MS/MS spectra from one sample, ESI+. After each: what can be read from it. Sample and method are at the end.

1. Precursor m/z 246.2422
strong (>30%): 246.243 [C14H32NO2+ precursor]
medium (5-30%): 88.075 102.093 106.085 133.987 184.195 202.213 228.232 [C14H30NO+ (loss of H2O)] 229.238
-> The ion is C14H32NO2+. Eluted at 4.5 min.

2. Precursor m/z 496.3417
strong (>30%): 184.072
medium (5-30%): 104.106 [C5H14NO+] 124.997 185.075 496.340 [C24H51NO7P+ precursor]
weak (<5%): 86.097 258.102 478.293
-> [M+H]+ of LPC 16:0, C24H50NO7P (rule-based lipid annotation). Eluted at 6.5 min.

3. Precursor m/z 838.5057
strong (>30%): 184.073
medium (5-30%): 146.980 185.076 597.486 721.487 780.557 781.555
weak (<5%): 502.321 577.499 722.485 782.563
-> Not annotated. Eluted at 7.2 min.

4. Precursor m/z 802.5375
strong (>30%): 184.073
medium (5-30%): 146.982 [C2H5NaO4P+] 619.468 621.481 622.491 745.478 [C41H71NaO8P+ (loss of C3H7N)]
weak (<5%): 185.073 313.270 [C19H37O3+] 620.471 743.462 802.536 [C44H78NNaO8P+ precursor]
-> The ion is C44H78NNaO8P+. Likely class: Glycerophospholipids. Eluted at 8.8 min.

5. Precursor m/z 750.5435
strong (>30%): 184.072
medium (5-30%): 185.077 307.303 359.254 [C23H35O3+] 360.259 361.273 [C23H37O3+]
weak (<5%): 157.099 161.126 187.145 201.161 362.280 392.285
-> The ion is C43H77NO7P+. Likely class: Glycerophospholipids. Eluted at 8.9 min.

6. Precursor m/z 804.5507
strong (>30%): 184.072
medium (5-30%): 146.981 621.483 622.491 745.476 [C43H70O8P+ (loss of C3H9N)] 804.551 [C46H79NO8P+ precursor]
weak (<5%): 185.077 619.466 746.477
-> Lipid PC 38:7 (C46H78NO8P, [M+H]+); chains and positions are not fixed. Eluted at 8.9 min.

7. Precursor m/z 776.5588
strong (>30%): 184.072
medium (5-30%): 146.983 [C4H4O4P+] 307.300 [C21H39O+] 385.272 386.276
weak (<5%): 80.063 107.086 145.095 185.074 294.329 362.268 392.249 392.297 393.300 [C24H41O4+] 575.498 597.492 635.537
-> The ion is C45H79NO7P+. Likely class: Glycerophospholipids. Eluted at 10.0 min.

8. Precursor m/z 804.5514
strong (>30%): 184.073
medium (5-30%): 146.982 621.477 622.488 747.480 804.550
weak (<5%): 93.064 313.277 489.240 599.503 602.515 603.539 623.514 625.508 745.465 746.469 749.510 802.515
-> The ion is C44H80NNaO8P+. Likely class: Glycerophospholipids. Eluted at 10.0 min.

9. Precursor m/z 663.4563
strong (>30%): 495.266 [C30H40O4P+ (loss of C12H24)] 496.271 551.328 [C34H48O4P+ (loss of C8H16)] 607.389 [C38H56O4P+ (loss of C4H8)]
medium (5-30%): 136.063 147.108 327.082 383.143 [C22H24O4P+] 439.134 439.198 440.195 551.266 552.328 608.385
weak (<5%): 441.187 553.339 [C34H50O4P+ (loss of C8H14)]
-> Tentative: Tris(2,4-di-tert-butylphenyl)phosphate (C42H63O4P, [M+H]+), CC(C)(C)c1ccc(OP(=O)(Oc2ccc(C(C)(C)C)cc2C(C)(C)C)Oc2ccc(C(C)(C)C)cc2C(C)(C)C)c(C(C)(C)C)c1, or a close isomer. Compound class: Organic acids and derivatives / Organic phosphoric acids and derivatives. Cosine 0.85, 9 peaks. Eluted at 10.7 min.

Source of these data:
Source: Homo sapiens
Acquired on: maXis
Run details: material: plasma
Project: S aureus infection biomarkers
Accession: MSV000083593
